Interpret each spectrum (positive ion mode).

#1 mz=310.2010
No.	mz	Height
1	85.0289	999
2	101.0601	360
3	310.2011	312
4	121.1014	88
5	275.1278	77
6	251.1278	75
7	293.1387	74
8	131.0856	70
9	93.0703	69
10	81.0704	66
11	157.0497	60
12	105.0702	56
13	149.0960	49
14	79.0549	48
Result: [M+H]+ of CAR 10:3, C17H27NO4 (rule-based lipid annotation). The chain is known only by its carbons and double bonds. Elutes at 6.1 min.
Assigned peaks: m/z 79.0549 C6H7+ | m/z 81.0704 C6H9+ | m/z 85.0289 C4H5O2+ | m/z 93.0703 C7H9+ | m/z 101.0601 C5H9O2+ | m/z 105.0702 C8H9+ | m/z 121.1014 C9H13+ | m/z 131.0856 C10H11+ | m/z 149.0960 C10H13O+ | m/z 157.0497 C7H9O4+ | m/z 251.1278 C14H19O4+ loss of C3H9N | m/z 310.2011 C17H28NO4+ (precursor)

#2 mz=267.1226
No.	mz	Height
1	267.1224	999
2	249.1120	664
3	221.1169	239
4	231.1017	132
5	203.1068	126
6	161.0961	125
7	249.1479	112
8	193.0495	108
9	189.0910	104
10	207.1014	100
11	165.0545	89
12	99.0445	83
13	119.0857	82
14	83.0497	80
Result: Composition C14H19O5+; not identified further. Elutes at 5.9 min.
Possible structures for C14H18O5 [M+H]+ (probability): CC1C(=O)OC2C(=O)C3(CCC(=O)O3)C(C)CCC12, p=10% | none of these, p=90%
Assigned peaks: m/z 83.0497 C5H7O+ | m/z 99.0445 C5H7O2+ | m/z 119.0857 C9H11+ | m/z 161.0961 C11H13O+ | m/z 165.0545 C9H9O3+ | m/z 189.0910 C12H13O2+ loss of C2H6O3 | m/z 193.0495 C10H9O4+ loss of C4H10O | m/z 203.1068 C13H15O2+ loss of CH2O2 + H2O | m/z 207.1014 C12H15O3+ loss of C2H4O2 | m/z 221.1169 C13H17O3+ loss of CH2O2 | m/z 231.1017 C14H15O3+ loss of 2 H2O | m/z 249.1120 C14H17O4+ loss of H2O | m/z 267.1224 C14H19O5+ (precursor)

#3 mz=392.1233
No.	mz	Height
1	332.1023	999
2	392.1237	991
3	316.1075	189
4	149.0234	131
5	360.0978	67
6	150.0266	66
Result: Composition C18H24ClNNaO5+; not identified further. Another ion of the same compound would help confirm this. Elutes at 6.0 min.
Assigned peaks: m/z 149.0234 C8H5O3+ | m/z 316.1075 C16H20ClNNaO2+ loss of C2H4O3 | m/z 332.1023 C16H20ClNNaO3+ loss of C2H4O2 | m/z 360.0978 C17H20ClNNaO4+ loss of CH4O | m/z 392.1237 C18H24ClNNaO5+ (precursor)

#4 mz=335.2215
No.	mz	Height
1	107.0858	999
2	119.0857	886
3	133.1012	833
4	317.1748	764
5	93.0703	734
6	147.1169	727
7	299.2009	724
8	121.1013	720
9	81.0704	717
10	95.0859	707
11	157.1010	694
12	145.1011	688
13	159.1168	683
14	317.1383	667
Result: Composition C20H31O4+; not identified further. Elutes at 6.1 min.
Assigned peaks: m/z 81.0704 C6H9+ | m/z 93.0703 C7H9+ | m/z 95.0859 C7H11+ | m/z 107.0858 C8H11+ | m/z 119.0857 C9H11+ | m/z 121.1013 C9H13+ | m/z 133.1012 C10H13+ | m/z 145.1011 C11H13+ | m/z 147.1169 C11H15+ | m/z 157.1010 C12H13+ | m/z 159.1168 C12H15+ | m/z 299.2009 C20H27O2+ loss of 2 H2O

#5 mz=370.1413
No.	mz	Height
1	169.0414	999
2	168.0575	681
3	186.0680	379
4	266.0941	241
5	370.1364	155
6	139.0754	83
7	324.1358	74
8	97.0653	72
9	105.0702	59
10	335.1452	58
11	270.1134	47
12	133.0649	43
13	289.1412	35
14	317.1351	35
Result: Composition C18H25ClNO5+; not identified further. Elutes at 6.0 min.
Assigned peaks: m/z 97.0653 C6H9O+ | m/z 105.0702 C8H9+ | m/z 133.0649 C9H9O+ | m/z 139.0754 C8H11O2+ | m/z 168.0575 C9H11ClN+ | m/z 169.0414 C9H10ClO+ | m/z 186.0680 C9H13ClNO+ | m/z 266.0941 C14H17ClNO2+ | m/z 270.1134 C16H16NO3+ | m/z 324.1358 C17H23ClNO3+ loss of CH2O2

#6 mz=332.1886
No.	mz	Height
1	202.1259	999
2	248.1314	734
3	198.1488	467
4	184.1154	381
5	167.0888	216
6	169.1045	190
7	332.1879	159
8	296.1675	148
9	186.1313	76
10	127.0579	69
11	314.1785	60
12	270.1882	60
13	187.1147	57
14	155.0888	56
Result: Ion C16H30NO4S+, likely [M+H]+ of C16H29NO4S; structure open. Elutes at 6.6 min.
Assigned peaks: m/z 127.0579 C7H11S+ | m/z 155.0888 C9H15S+ | m/z 167.0888 C10H15S+ | m/z 169.1045 C10H17S+ | m/z 184.1154 C10H18NS+ | m/z 186.1313 C10H20NS+ | m/z 187.1147 C10H19OS+ | m/z 198.1488 C11H20NO2+ | m/z 202.1259 C10H20NOS+ | m/z 248.1314 C11H22NO3S+ loss of C5H8O | m/z 270.1882 C15H28NOS+ loss of CH2O3 | m/z 296.1675 C16H26NO2S+ loss of 2 H2O | m/z 314.1785 C16H28NO3S+ loss of H2O | m/z 332.1879 C16H30NO4S+ (precursor)

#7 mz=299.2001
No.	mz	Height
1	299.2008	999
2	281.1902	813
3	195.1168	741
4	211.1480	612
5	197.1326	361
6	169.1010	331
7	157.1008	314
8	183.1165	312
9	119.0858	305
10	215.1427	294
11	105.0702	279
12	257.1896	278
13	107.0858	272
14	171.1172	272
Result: Composition C20H27O2+; not identified further. Elutes at 6.5 min.
Assigned peaks: m/z 105.0702 C8H9+ | m/z 107.0858 C8H11+ | m/z 119.0858 C9H11+ | m/z 157.1008 C12H13+ | m/z 169.1010 C13H13+ | m/z 171.1172 C13H15+ | m/z 183.1165 C14H15+ | m/z 195.1168 C15H15+ | m/z 197.1326 C15H17+ | m/z 211.1480 C16H19+ loss of C4H8O2 | m/z 215.1427 C15H19O+ loss of C5H8O | m/z 257.1896 C18H25O+ loss of C2H2O | m/z 281.1902 C20H25O+ loss of H2O | m/z 299.2008 C20H27O2+ (precursor)

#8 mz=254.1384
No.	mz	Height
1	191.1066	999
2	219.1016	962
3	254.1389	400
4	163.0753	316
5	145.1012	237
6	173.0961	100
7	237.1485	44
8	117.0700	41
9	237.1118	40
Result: Composition C13H20NO4+; not identified further. Elutes at 6.4 min.
Assigned peaks: m/z 117.0700 C9H9+ | m/z 145.1012 C11H13+ | m/z 163.0753 C10H11O2+ loss of C3H9NO2 | m/z 173.0961 C12H13O+ loss of CH7NO3 | m/z 191.1066 C12H15O2+ loss of CH5NO2 | m/z 219.1016 C13H15O3+ loss of H2O + NH3 | m/z 237.1118 C13H17O4+ loss of NH3 | m/z 254.1389 C13H20NO4+ (precursor)

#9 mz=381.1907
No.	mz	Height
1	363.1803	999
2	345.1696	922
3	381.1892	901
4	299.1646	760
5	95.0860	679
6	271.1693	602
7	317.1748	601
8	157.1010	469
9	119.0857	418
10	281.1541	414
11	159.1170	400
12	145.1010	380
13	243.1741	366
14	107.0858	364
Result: Composition C20H29O7+; not identified further. Elutes at 6.3 min.
Assigned peaks: m/z 95.0860 C7H11+ | m/z 107.0858 C8H11+ | m/z 119.0857 C9H11+ | m/z 145.1010 C11H13+ | m/z 157.1010 C12H13+ | m/z 159.1170 C12H15+ | m/z 243.1741 C17H23O+ | m/z 271.1693 C18H23O2+ | m/z 281.1541 C19H21O2+ | m/z 299.1646 C19H23O3+ loss of CH6O4 | m/z 317.1748 C19H25O4+ loss of CH2O2 + H2O | m/z 345.1696 C20H25O5+ loss of 2 H2O | m/z 363.1803 C20H27O6+ loss of H2O | m/z 381.1892 C20H29O7+ (precursor)

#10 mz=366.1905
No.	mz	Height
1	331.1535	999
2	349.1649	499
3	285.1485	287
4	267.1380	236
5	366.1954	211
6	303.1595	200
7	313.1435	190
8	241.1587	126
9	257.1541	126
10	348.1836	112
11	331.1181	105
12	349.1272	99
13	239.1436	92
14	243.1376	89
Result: Composition C19H28NO6+; not identified further. Elutes at 5.9 min.
Assigned peaks: m/z 239.1436 C17H19O+ | m/z 241.1587 C17H21O+ | m/z 243.1376 C16H19O2+ | m/z 257.1541 C17H21O2+ | m/z 267.1380 C18H19O2+ loss of CH9NO4 | m/z 285.1485 C18H21O3+ loss of CH7NO3 | m/z 303.1595 C18H23O4+ loss of CH5NO2 | m/z 313.1435 C19H21O4+ loss of 2 H2O + NH3 | m/z 331.1535 C19H23O5+ loss of H2O + NH3 | m/z 349.1649 C19H25O6+ loss of NH3 | m/z 366.1954 C19H28NO6+ (precursor)

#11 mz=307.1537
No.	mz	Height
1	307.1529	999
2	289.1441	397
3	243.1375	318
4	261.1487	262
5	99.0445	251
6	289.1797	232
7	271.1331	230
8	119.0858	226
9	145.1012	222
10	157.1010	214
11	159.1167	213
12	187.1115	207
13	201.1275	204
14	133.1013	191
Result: Composition C17H23O5+; not identified further. Elutes at 6.0 min.
Assigned peaks: m/z 99.0445 C5H7O2+ | m/z 119.0858 C9H11+ | m/z 133.1013 C10H13+ | m/z 145.1012 C11H13+ | m/z 157.1010 C12H13+ | m/z 159.1167 C12H15+ | m/z 187.1115 C13H15O+ | m/z 201.1275 C14H17O+ | m/z 243.1375 C16H19O2+ loss of CH2O2 + H2O | m/z 261.1487 C16H21O3+ loss of CH2O2 | m/z 271.1331 C17H19O3+ loss of 2 H2O | m/z 289.1441 C17H21O4+ loss of H2O | m/z 307.1529 C17H23O5+ (precursor)

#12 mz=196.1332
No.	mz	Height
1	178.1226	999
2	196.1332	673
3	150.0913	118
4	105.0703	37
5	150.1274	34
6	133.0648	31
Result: Composition C11H18NO2+; not identified further. Elutes at 6.2 min.
Assigned peaks: m/z 150.0913 C9H12NO+ loss of C2H6O | m/z 178.1226 C11H16NO+ loss of H2O | m/z 196.1332 C11H18NO2+ (precursor)

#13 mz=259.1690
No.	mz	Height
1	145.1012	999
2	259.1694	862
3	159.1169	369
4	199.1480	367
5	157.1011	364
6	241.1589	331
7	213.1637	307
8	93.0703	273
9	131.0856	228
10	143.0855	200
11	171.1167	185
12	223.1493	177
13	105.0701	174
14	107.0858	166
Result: Composition C17H23O2+; not identified further. Elutes at 6.1 min.
Assigned peaks: m/z 93.0703 C7H9+ | m/z 105.0701 C8H9+ | m/z 107.0858 C8H11+ | m/z 131.0856 C10H11+ | m/z 143.0855 C11H11+ | m/z 145.1012 C11H13+ | m/z 157.1011 C12H13+ | m/z 159.1169 C12H15+ | m/z 171.1167 C13H15+ loss of C4H8O2 | m/z 199.1480 C15H19+ loss of C2H4O2 | m/z 213.1637 C16H21+ loss of CH2O2 | m/z 223.1493 C17H19+ loss of 2 H2O | m/z 241.1589 C17H21O+ loss of H2O | m/z 259.1694 C17H23O2+ (precursor)

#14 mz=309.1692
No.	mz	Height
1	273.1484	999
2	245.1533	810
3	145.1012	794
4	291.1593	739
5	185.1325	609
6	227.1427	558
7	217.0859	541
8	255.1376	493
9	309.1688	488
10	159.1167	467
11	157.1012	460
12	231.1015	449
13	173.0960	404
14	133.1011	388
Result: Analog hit: 5,8-Dihydroxy-3,5,8-trimethyl-4a,5,6,7,7a,8,9,9a-octahydroazuleno[6,5-b]furan-2(4H)-one | CC1=C2CC3C(CCC3(C)O)C(C)(O)CC2OC1=O | [M+H]+ | delta +42.0106 | +C2H2O. (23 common, 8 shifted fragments) Ion C17H25O5+, neutral C17H24O5. The scaffold is a hypothesis. Elutes at 6.4 min.
Assigned peaks: m/z 133.1011 C10H13+ | m/z 145.1012 C11H13+ | m/z 157.1012 C12H13+ | m/z 159.1167 C12H15+ | m/z 173.0960 C12H13O+ | m/z 185.1325 C14H17+ | m/z 227.1427 C16H19O+ loss of CH6O4 | m/z 231.1015 C14H15O3+ loss of C3H10O2 | m/z 245.1533 C16H21O2+ loss of CH2O2 + H2O | m/z 255.1376 C17H19O2+ loss of 3 H2O | m/z 273.1484 C17H21O3+ loss of 2 H2O | m/z 291.1593 C17H23O4+ loss of H2O | m/z 309.1688 C17H25O5+ (precursor)

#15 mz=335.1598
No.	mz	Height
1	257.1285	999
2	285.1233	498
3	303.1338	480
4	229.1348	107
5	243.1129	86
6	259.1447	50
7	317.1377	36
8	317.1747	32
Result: Ion C17H23N2O5+, likely [M+H]+ of C17H22N2O5; structure open. Elutes at 5.9 min.
Assigned peaks: m/z 229.1348 C14H17N2O+ | m/z 243.1129 C14H15N2O2+ loss of C3H8O3 | m/z 257.1285 C15H17N2O2+ loss of C2H6O3 | m/z 259.1447 C15H19N2O2+ loss of C2H4O3 | m/z 285.1233 C16H17N2O3+ loss of CH6O2 | m/z 303.1338 C16H19N2O4+ loss of CH4O

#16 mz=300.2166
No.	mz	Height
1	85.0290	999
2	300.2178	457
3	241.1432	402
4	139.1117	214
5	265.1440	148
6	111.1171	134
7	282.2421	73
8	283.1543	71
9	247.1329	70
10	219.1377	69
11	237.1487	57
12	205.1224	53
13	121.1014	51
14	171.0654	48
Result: Lipid: CAR 9:1 (C16H29NO4, [M+H]+). Double-bond position and branching are not determined. Elutes at 6.1 min.
Assigned peaks: m/z 85.0290 C4H5O2+ | m/z 111.1171 C8H15+ | m/z 121.1014 C9H13+ | m/z 139.1117 C9H15O+ | m/z 171.0654 C8H11O4+ | m/z 205.1224 C13H17O2+ loss of C3H13NO2 | m/z 219.1377 C14H19O2+ loss of C2H11NO2 | m/z 237.1487 C14H21O3+ loss of C2H9NO | m/z 241.1432 C13H21O4+ loss of C3H9N | m/z 300.2178 C16H30NO4+ (precursor)

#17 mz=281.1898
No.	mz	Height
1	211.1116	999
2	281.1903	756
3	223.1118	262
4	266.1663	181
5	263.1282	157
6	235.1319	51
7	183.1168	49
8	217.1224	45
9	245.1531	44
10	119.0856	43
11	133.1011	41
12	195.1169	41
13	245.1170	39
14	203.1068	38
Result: Composition C20H25O+; not identified further. Elutes at 6.6 min.
Assigned peaks: m/z 119.0856 C9H11+ | m/z 133.1011 C10H13+ | m/z 183.1168 C14H15+ loss of C6H10O | m/z 195.1169 C15H15+ loss of C5H10O | m/z 211.1116 C15H15O+ loss of C5H10 | m/z 223.1118 C16H15O+ loss of C4H10 | m/z 266.1663 C19H22O+• | m/z 281.1903 C20H25O+ (precursor)

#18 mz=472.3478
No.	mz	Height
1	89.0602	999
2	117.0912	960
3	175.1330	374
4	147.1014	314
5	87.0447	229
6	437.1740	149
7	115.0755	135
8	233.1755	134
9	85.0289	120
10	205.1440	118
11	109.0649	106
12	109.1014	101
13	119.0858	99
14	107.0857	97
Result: Ion C22H50NO9+, likely [M+NH4]+ of C22H46O9; structure open. Elutes at 6.6 min.
Assigned peaks: m/z 85.0289 C4H5O2+ | m/z 87.0447 C4H7O2+ | m/z 89.0602 C4H9O2+ | m/z 107.0857 C8H11+ | m/z 109.0649 C7H9O+ | m/z 109.1014 C8H13+ | m/z 115.0755 C6H11O2+ | m/z 117.0912 C6H13O2+ | m/z 119.0858 C9H11+ | m/z 147.1014 C7H15O3+ | m/z 175.1330 C9H19O3+ | m/z 205.1440 C10H21O4+ | m/z 233.1755 C12H25O4+

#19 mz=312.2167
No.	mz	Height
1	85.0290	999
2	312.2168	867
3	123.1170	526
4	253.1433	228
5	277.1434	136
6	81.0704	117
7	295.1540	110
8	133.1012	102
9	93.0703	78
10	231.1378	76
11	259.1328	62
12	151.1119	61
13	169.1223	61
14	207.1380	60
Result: acylcarnitine; CAR 10:2; C17H29NO4; [M+H]+. Double-bond position and branching are not determined. Elutes at 6.0 min.
Assigned peaks: m/z 81.0704 C6H9+ | m/z 85.0290 C4H5O2+ | m/z 93.0703 C7H9+ | m/z 123.1170 C9H15+ | m/z 133.1012 C10H13+ | m/z 151.1119 C10H15O+ | m/z 169.1223 C10H17O2+ | m/z 207.1380 C13H19O2+ | m/z 231.1378 C15H19O2+ loss of C2H11NO2 | m/z 253.1433 C14H21O4+ loss of C3H9N | m/z 312.2168 C17H30NO4+ (precursor)

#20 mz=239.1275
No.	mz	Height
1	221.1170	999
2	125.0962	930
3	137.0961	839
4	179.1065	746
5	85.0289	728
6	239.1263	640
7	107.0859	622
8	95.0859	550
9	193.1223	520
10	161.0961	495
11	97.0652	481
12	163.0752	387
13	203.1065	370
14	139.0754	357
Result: Unknown. Elutes at 6.1 min.

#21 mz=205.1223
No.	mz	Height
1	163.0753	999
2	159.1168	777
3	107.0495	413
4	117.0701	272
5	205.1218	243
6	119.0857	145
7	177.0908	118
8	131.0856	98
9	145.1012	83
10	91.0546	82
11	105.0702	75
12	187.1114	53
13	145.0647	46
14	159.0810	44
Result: Composition C13H17O2+; not identified further. Elutes at 6.2 min.
Assigned peaks: m/z 91.0546 C7H7+ | m/z 105.0702 C8H9+ | m/z 107.0495 C7H7O+ loss of C6H10O | m/z 117.0701 C9H9+ loss of C4H8O2 | m/z 119.0857 C9H11+ loss of C4H6O2 | m/z 131.0856 C10H11+ loss of C3H6O2 | m/z 145.0647 C10H9O+ loss of C3H8O | m/z 145.1012 C11H13+ loss of C2H4O2 | m/z 159.0810 C11H11O+ loss of C2H6O | m/z 159.1168 C12H15+ loss of CH2O2 | m/z 163.0753 C10H11O2+ loss of C3H6 | m/z 177.0908 C11H13O2+ loss of C2H4 | m/z 187.1114 C13H15O+ loss of H2O | m/z 205.1218 C13H17O2+ (precursor)

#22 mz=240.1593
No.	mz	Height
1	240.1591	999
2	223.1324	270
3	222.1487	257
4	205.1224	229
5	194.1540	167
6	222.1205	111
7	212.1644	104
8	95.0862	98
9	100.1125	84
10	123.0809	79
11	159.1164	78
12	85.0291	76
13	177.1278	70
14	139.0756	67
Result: Composition C13H22NO3+; not identified further. Elutes at 6.3 min.
Assigned peaks: m/z 85.0291 C4H5O2+ | m/z 95.0862 C7H11+ | m/z 100.1125 C6H14N+ | m/z 123.0809 C8H11O+ | m/z 139.0756 C8H11O2+ | m/z 159.1164 C12H15+ loss of CH7NO3 | m/z 177.1278 C12H17O+ loss of CH5NO2 | m/z 194.1540 C12H20NO+ loss of CH2O2 | m/z 205.1224 C13H17O2+ loss of H2O + NH3 | m/z 212.1644 C12H22NO2+ loss of CO | m/z 222.1487 C13H20NO2+ loss of H2O | m/z 223.1324 C13H19O3+ loss of NH3 | m/z 240.1591 C13H22NO3+ (precursor)

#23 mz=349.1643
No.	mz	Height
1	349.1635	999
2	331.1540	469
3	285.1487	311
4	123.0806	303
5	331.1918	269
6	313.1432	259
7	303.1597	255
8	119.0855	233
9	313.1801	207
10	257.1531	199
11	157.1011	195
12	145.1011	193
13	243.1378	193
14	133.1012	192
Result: Composition C19H25O6+; not identified further. Elutes at 5.9 min.
Assigned peaks: m/z 119.0855 C9H11+ | m/z 123.0806 C8H11O+ | m/z 133.1012 C10H13+ | m/z 145.1011 C11H13+ | m/z 157.1011 C12H13+ | m/z 243.1378 C16H19O2+ | m/z 257.1531 C17H21O2+ loss of C2H4O4 | m/z 285.1487 C18H21O3+ loss of CH2O2 + H2O | m/z 303.1597 C18H23O4+ loss of CH2O2 | m/z 313.1432 C19H21O4+ loss of 2 H2O | m/z 331.1540 C19H23O5+ loss of H2O | m/z 349.1635 C19H25O6+ (precursor)

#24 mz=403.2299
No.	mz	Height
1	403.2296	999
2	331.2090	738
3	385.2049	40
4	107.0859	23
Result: Ion C18H36NaO8+, likely [M+Na]+ of C18H36O8; structure open. Class: Carboxylic acids and derivatives. Elutes at 6.4 min.
Possible structures for C18H36O8 [M+Na]+ (probability): CCC(C)COCCOCCOCCOCCOCCOCCC(=O)O, p=27% | CCCCCOCCOCCOCCOCCOCCOCCC(=O)O, p=22% | CC(O)COC(C)COC(C)COC(C)COC(C)COCCC(=O)O, p=5% | none of these, p=46%
Assigned peaks: m/z 331.2090 C15H32NaO6+ loss of C3H4O2 | m/z 403.2296 C18H36NaO8+ (precursor)

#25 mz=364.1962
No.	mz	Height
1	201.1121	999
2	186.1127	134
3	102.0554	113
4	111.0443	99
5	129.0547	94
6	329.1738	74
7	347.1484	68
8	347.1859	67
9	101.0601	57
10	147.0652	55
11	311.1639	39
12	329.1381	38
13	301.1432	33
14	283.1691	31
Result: Ion C16H30NO8+, likely [M+NH4]+ of C16H26O8; structure open. Elutes at 6.7 min.
Possible structures for C16H26O8 [M+NH4]+ (probability): 6-[4-(5-carboxypentanoyloxy)butoxy]-6-oxohexanoic acid, O=C(O)CCCCC(=O)OCCCCOC(=O)CCCCC(=O)O, p=37% | 6-[3-(5-carboxypentanoyloxy)butoxy]-6-oxohexanoic acid, CC(CCOC(=O)CCCCC(=O)O)OC(=O)CCCCC(=O)O, p=10% | none of these, p=53%
Assigned peaks: m/z 101.0601 C5H9O2+ | m/z 111.0443 C6H7O2+ | m/z 129.0547 C6H9O3+ | m/z 147.0652 C6H11O4+ | m/z 186.1127 C9H16NO3+ | m/z 201.1121 C10H17O4+

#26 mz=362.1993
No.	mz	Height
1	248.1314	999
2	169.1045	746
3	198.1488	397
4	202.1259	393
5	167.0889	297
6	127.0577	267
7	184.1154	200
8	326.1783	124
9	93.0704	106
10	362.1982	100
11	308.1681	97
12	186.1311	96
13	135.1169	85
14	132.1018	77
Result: Ion C17H32NO5S+, likely [M+H]+ of C17H31NO5S; structure open. Elutes at 6.6 min.
Assigned peaks: m/z 93.0704 C7H9+ | m/z 127.0577 C7H11S+ | m/z 132.1018 C6H14NO2+ | m/z 135.1169 C10H15+ | m/z 167.0889 C10H15S+ | m/z 169.1045 C10H17S+ | m/z 184.1154 C10H18NS+ | m/z 186.1311 C10H20NS+ | m/z 198.1488 C11H20NO2+ | m/z 202.1259 C10H20NOS+ | m/z 248.1314 C11H22NO3S+ | m/z 308.1681 C17H26NO2S+ loss of 3 H2O | m/z 326.1783 C17H28NO3S+ loss of 2 H2O | m/z 362.1982 C17H32NO5S+ (precursor)

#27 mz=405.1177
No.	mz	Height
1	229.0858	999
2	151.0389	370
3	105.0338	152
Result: Ion C20H21O9+, likely [M+H]+ of C20H20O9; structure open. Elutes at 6.1 min.
Possible structures for C20H20O9 [M+H]+ (probability): COc1ccc(C(=O)c2ccccc2)c(OC2OC(C(=O)O)C(O)C(O)C2O)c1 (in silico), p=20% | none of these, p=80%
Assigned peaks: m/z 105.0338 C7H5O+ | m/z 151.0389 C8H7O3+ | m/z 229.0858 C14H13O3+

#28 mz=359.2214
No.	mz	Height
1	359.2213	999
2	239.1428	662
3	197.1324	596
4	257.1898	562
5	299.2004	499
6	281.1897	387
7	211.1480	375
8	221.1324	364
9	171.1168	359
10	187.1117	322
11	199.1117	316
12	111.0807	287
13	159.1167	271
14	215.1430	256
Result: Composition C22H31O4+; not identified further. Elutes at 6.6 min.
Assigned peaks: m/z 111.0807 C7H11O+ | m/z 159.1167 C12H15+ | m/z 171.1168 C13H15+ | m/z 187.1117 C13H15O+ | m/z 197.1324 C15H17+ | m/z 199.1117 C14H15O+ | m/z 211.1480 C16H19+ | m/z 215.1430 C15H19O+ | m/z 239.1428 C17H19O+ | m/z 257.1898 C18H25O+ | m/z 281.1897 C20H25O+ loss of C2H6O3 | m/z 299.2004 C20H27O2+ loss of C2H4O2 | m/z 359.2213 C22H31O4+ (precursor)

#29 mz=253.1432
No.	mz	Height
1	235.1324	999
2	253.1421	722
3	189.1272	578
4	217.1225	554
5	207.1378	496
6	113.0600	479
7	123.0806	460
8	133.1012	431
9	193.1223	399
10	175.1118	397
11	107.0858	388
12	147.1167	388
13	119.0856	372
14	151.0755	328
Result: Unknown. Elutes at 6.1 min.

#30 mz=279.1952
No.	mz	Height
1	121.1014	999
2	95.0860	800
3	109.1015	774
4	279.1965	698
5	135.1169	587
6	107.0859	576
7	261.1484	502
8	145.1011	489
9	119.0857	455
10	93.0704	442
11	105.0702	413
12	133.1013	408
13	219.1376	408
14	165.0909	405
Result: Composition C17H27O3+; not identified further. Elutes at 6.2 min.
Assigned peaks: m/z 93.0704 C7H9+ | m/z 95.0860 C7H11+ | m/z 105.0702 C8H9+ | m/z 107.0859 C8H11+ | m/z 109.1015 C8H13+ | m/z 119.0857 C9H11+ | m/z 121.1014 C9H13+ | m/z 133.1013 C10H13+ | m/z 135.1169 C10H15+ | m/z 145.1011 C11H13+ | m/z 165.0909 C10H13O2+ | m/z 219.1376 C14H19O2+ loss of C3H8O | m/z 279.1965 C17H27O3+ (precursor)

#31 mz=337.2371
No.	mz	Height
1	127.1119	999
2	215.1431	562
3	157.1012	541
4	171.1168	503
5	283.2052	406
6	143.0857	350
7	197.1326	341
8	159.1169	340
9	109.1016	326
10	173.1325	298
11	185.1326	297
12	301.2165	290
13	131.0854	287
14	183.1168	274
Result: Composition C20H33O4+; not identified further. Elutes at 6.6 min.
Assigned peaks: m/z 109.1016 C8H13+ | m/z 127.1119 C8H15O+ | m/z 131.0854 C10H11+ | m/z 143.0857 C11H11+ | m/z 157.1012 C12H13+ | m/z 159.1169 C12H15+ | m/z 171.1168 C13H15+ | m/z 173.1325 C13H17+ | m/z 183.1168 C14H15+ | m/z 185.1326 C14H17+ | m/z 283.2052 C20H27O+ loss of 3 H2O | m/z 301.2165 C20H29O2+ loss of 2 H2O

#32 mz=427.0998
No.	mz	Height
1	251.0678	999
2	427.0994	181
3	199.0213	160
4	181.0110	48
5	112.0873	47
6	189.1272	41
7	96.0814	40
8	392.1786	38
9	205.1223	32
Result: Ion C20H20NaO9+, likely [M+Na]+ of C20H20O9; structure open. Elutes at 6.1 min.
Possible structures for C20H20O9 [M+Na]+ (probability): Resveratrol-3-O-glucuronide, O=C(O)C1OC(Oc2cc(O)cc(C=Cc3ccc(O)cc3)c2)C(O)C(O)C1O, p=52% | Resveratrol 4'-O-glucuronide, O=C(O)C1OC(Oc2ccc(C=Cc3cc(O)cc(O)c3)cc2)C(O)C(O)C1O, p=17% | none of these, p=31%
Assigned peaks: m/z 181.0110 C6H6NaO5+ | m/z 189.1272 C13H17O+ | m/z 199.0213 C6H8NaO6+ | m/z 251.0678 C14H12NaO3+ | m/z 427.0994 C20H20NaO9+ (precursor)

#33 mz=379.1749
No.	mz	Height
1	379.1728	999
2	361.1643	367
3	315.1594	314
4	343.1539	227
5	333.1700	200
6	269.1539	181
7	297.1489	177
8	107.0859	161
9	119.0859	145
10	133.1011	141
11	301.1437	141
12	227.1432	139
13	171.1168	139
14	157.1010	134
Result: No confident match or formula. Elutes at 6.2 min.

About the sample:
Source given for the study: environmental samples
Mass spectrometer: Q Exactive
Study design: Dissolved organic matter was collected from seawater at reef and nearshore sites around Aruba to profile its chemistry by untargeted mass spectrometry. Reef and nearshore site types are compared, with extraction and analysis blanks included.
Extract: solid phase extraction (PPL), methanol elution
Method: C18 reverse phase, Q Exactive
Depth (m): 10
Material: seawater dissolved organic matter
Setting: nearshore
Study: DOM samples from Aruba 2019
Repository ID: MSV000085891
